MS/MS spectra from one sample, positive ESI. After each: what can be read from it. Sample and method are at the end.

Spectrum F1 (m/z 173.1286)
72.045 5 C3H6NO+ loss of C5H11NO
72.081 19 C4H10N+ loss of C4H7NO2
113.107 5 C6H13N2+ loss of C2H4O2
114.091 100 C6H12NO+ (piece *CCCCNC(C)=O)
115.095 4
131.118 51 C6H15N2O+ loss of C2H2O
173.128 9 precursor
Interpretation: N-(4-acetamidobutyl)acetamide, C8H16N2O2, [M+H]+, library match (level 2). SMILES CC(=O)NCCCCNC(C)=O. Compound class: Organic acids and derivatives / Carboxylic acids and derivatives. Eluted at 29 s.

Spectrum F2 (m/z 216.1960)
57.070 1 C4H9+ loss of C8H17NO2
76.076 32 C3H10NO+ loss of C9H16O
84.081 2 C5H10N+ loss of C7H16O2
85.065 3 C5H9O+ loss of C7H17NO
116.107 59 C6H14NO+ loss of C6H12O
123.117 3 C9H15+ loss of C3H11NO2
157.026 5
160.133 2
216.196 100 precursor
Interpretation: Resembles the [M+H]+ spectrum of 4-Hydroxy-1-(2-hydroxyethyl)-2,2,6,6-tetramethylpiperidine (CC1(C)CC(O)CC(C)(C)N1CCO, m/z 202.1802); the precursor differs by +CH2. So [M+H]+ of C12H25NO2. The scaffold is a hypothesis. Eluted at 29 s.

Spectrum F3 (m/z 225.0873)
133.076 11 C8H9N2+ loss of C2H4O4
179.082 15 C9H11N2O2+ loss of CH2O2
207.077 100 C10H11N2O3+ loss of H2O
208.080 3
225.087 8 precursor
Interpretation: Likely formula C10H12N2O4 ([M+H]+, ion C10H13N2O4+). Estimated probability 0.97. Eluted at 89 s.
Possible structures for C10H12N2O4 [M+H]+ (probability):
3-[5-(2-carboxyethyl)pyrazin-2-yl]propanoic acid, O=C(O)CCc1cnc(CCC(=O)O)cn1: 28%
none of these: 72%

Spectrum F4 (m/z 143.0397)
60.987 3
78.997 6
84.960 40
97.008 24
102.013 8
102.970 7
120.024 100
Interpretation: No confident match or formula. Eluted at 96 s.

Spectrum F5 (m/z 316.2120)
62.060 6 C2H8NO+
81.070 6 C6H9+
84.081 3
102.091 100 C5H12NO+
103.095 3
115.039 5 C5H7O3+
123.117 23 C9H15+ loss of C7H15NO5
128.107 4 C7H14NO+ loss of C9H16O4
316.212 36 precursor
Interpretation: Likely formula C16H29NO5 ([M+H]+, ion C16H30NO5+). Class: Fatty Acyls. Estimated probability 0.92. Eluted at 126 s.
Possible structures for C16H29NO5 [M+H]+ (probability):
COC(=O)CCC(=O)OCCN1C(C)(C)CC(O)CC1(C)C: 11%
CC1(C)CC(OC(=O)CCCC(=O)O)CC(C)(C)N1CCO (in silico): 3%
COC(=O)CCC(=O)OC1CC(C)(C)N(CCO)C(C)(C)C1 (in silico): 3%
none of these: 83%

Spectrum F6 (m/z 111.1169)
53.003 4
53.974 3
55.055 28 C4H7+ loss of C4H8
57.070 3
67.055 3
67.980 3
69.070 100 C5H9+ loss of C3H6
70.065 3
70.074 4
70.942 73
70.958 11
83.085 2
85.882 2
87.005 3
88.005 3
88.952 26
93.070 3
106.963 4
Interpretation: The ion is C8H15+. Estimated probability 1.00. Eluted at 134 s.

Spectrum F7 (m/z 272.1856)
58.066 100 C3H8N+
81.070 10 C6H9+ loss of C8H17NO4
84.081 5 C5H10N+ loss of C9H16O4
84.960 37
123.117 28 C9H15+ loss of C5H11NO4
140.145 6
161.088 5
208.955 6
213.080 6
231.091 20
249.101 18
260.797 5
272.185 89 precursor
Interpretation: Likely formula C14H25NO4 ([M+H]+, ion C14H26NO4+). Class: Fatty Acyls. Estimated probability 0.99. Eluted at 135 s.
Possible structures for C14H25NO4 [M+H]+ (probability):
CC1(C)CC(OC(=O)CCCC(=O)O)CC(C)(C)N1: 43%
COC(=O)CCC(=O)OC1CC(C)(C)NC(C)(C)C1: 24%
CC(CC(=O)OC1CC(C)(C)NC(C)(C)C1)C(=O)O: 10%
none of these: 23%

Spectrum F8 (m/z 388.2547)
70.946 6
89.060 100 C4H9O2+ (piece *CCOCCO)
133.086 65 C6H13O3+ (piece *CCOCCOCCO)
177.113 12 C8H17O4+ (piece *CCOCCOCCOCCO)
242.204 7
313.276 6
371.231 7
Interpretation: [M+NH4]+ of C16H34O9: Octaethylene glycol, OCCOCCOCCOCCOCCOCCOCCOCCO. Class: Organooxygen compounds. Estimated probability 0.90. Eluted at 148 s.
Possible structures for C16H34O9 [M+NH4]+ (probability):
Octaethylene glycol, OCCOCCOCCOCCOCCOCCOCCOCCO: 90%
none of these: 10%

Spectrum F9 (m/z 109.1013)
55.055 7 C4H7+ loss of C4H6
67.055 96 C5H7+ loss of C3H6
68.058 2
69.070 3
79.054 6 C6H7+ loss of C2H6
81.070 31 C6H9+ loss of C2H4
87.004 11
107.086 4
109.101 100 precursor
Interpretation: The ion is C8H13+. Estimated probability 1.00. Eluted at 161 s.

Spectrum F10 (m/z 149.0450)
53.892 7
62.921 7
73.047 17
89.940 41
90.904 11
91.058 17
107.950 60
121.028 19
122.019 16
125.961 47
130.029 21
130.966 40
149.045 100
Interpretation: Unknown. Eluted at 174 s.

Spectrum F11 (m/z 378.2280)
56.913 3
58.970 3
59.937 3
83.954 3
102.092 17 C5H12NO+
145.029 5 C9H5O2+
177.055 100 C10H9O3+
184.171 17 C11H22NO+ loss of C10H10O4
196.130 5
210.112 4 C11H16NO3+ loss of C10H16O2
221.081 24 C12H13O4+ loss of C9H19NO
236.195 4
278.139 24 C15H20NO4+ loss of C6H12O
286.701 3
378.227 53 precursor
Interpretation: Likely formula C21H31NO5 ([M+H]+, ion C21H32NO5+). Class: Cinnamic acids and derivatives. Estimated probability 0.92. Eluted at 181 s.
Possible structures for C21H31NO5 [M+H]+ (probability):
COc1cc(C=CC(=O)OCCN2C(C)(C)CC(O)CC2(C)C)ccc1O (in silico): 19%
none of these: 81%

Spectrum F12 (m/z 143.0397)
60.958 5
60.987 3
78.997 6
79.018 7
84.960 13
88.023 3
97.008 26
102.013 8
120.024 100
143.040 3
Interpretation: Unassigned. Eluted at 186 s.

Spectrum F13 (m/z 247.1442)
79.888 6
124.088 6
133.147 8
182.955 8
200.967 8
211.124 12 C14H15N2+ loss of 2 H2O
229.134 49 C14H17N2O+ loss of H2O
247.145 100 precursor
Interpretation: The ion is C14H19N2O2+. Estimated probability 0.98. Eluted at 203 s.

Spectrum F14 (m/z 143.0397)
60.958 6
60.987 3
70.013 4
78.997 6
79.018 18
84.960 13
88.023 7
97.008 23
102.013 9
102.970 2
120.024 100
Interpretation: Unassigned. Eluted at 217 s.

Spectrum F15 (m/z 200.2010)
67.055 9 C5H7+ loss of C7H19NO
74.097 22 C4H12N+ loss of C8H14O
76.928 5
81.070 8 C6H9+ loss of C6H17NO
83.086 8 C6H11+ loss of C6H15NO
88.968 4
89.964 4
95.086 22 C7H11+ loss of C5H15NO
100.076 7 C5H10NO+ loss of C7H16
109.101 7 C8H13+ loss of C4H13NO
117.959 18
128.951 5
131.974 6
155.975 7
176.982 5
177.956 5
182.190 20 C12H24N+ loss of H2O
200.201 100 precursor
Interpretation: The ion is C12H26NO+. Estimated probability 0.99. Eluted at 234 s.

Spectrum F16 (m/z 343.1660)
237.138 3
251.155 2
279.149 22 C18H19N2O+ loss of CH2O2 + H2O
297.159 5 C18H21N2O2+ loss of CH2O2
307.145 6 C19H19N2O2+ loss of 2 H2O
325.155 100 C19H21N2O3+ loss of H2O
326.158 14
343.165 40 precursor
Interpretation: Likely formula C19H22N2O4 ([M+H]+, ion C19H23N2O4+). Estimated probability 0.95. Eluted at 261 s.
Possible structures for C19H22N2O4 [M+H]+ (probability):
O=C(O)CC12CCCN3CCC4(O)c5ccccc5N(C(=O)CC1)C324 (in silico): 6%
Nc1ccc(Cc2ccc(N)c(CCC(=O)O)c2)cc1CCC(=O)O: 4%
O=C(O)CC12CCCN3C(=O)CC4(c5ccccc5NC4CC1)C32O (in silico): 3%
none of these: 87%

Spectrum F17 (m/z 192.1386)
100.024 3
100.076 5 C5H10NO+ loss of C7H8
118.985 3
119.049 100 C8H7O+ loss of C4H11N
120.052 3
128.020 16
133.065 5 C9H9O+ loss of C3H9N
146.974 4
169.990 5
192.139 78 precursor
Interpretation: The ion is C12H18NO+. Class: Benzene and substituted derivatives. Estimated probability 1.00. Eluted at 267 s.

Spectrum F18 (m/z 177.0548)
51.048 2
91.054 3
119.049 4 C8H7O+ loss of C2H2O2
121.028 4
135.044 5 C8H7O2+ loss of C2H2O
135.117 2
140.173 2
149.023 100 C8H5O3+ loss of C2H4
Interpretation: The ion is C10H9O3+. Estimated probability 0.96. Eluted at 299 s.

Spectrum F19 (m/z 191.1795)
83.086 9 C6H11+ loss of C8H12
93.070 6 C7H9+ loss of C7H14
95.086 5 C7H11+ loss of C7H12
107.086 9 C8H11+ loss of C6H12
109.102 6 C8H13+ loss of C6H10
119.086 5 C9H11+ loss of C5H12
121.102 31 C9H13+ loss of C5H10
128.019 6
133.065 6
135.117 100 C10H15+ loss of C4H8
149.133 6 C11H17+ loss of C3H6
150.028 6
167.977 7
191.179 38 precursor
Interpretation: The ion is C14H23+. Estimated probability 1.00. Eluted at 318 s.

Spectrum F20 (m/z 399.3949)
55.055 3
83.086 6 C6H11+
100.112 89 C6H14N+
117.138 21 C6H17N2+
364.357 10 C24H46NO+ loss of H2O + NH3
381.384 100 C24H49N2O+ loss of H2O
382.387 14
399.395 45 precursor
Interpretation: Likely formula C24H50N2O2 ([M+H]+, ion C24H51N2O2+). Class: Fatty Acyls. Estimated probability 0.99. Eluted at 331 s.
Possible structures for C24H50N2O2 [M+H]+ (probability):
N-(6-aminohexyl)-12-hydroxyoctadecanamide, CCCCCCC(O)CCCCCCCCCCC(=O)NCCCCCCN: 30%
CCCCCCCCCCCCCCCC(O)CC(=O)NCCCCCCN (in silico): 4%
CCCCCCCCC(O)CCCCCCCCC(=O)NCCCCCCN (in silico): 3%
none of these: 63%

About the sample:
Mass spectrometer: Q Exactive
Material: Sigma chemical standard mixture
Method: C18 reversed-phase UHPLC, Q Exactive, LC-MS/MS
Run type: standard
Study: ONR - Primary - Standards
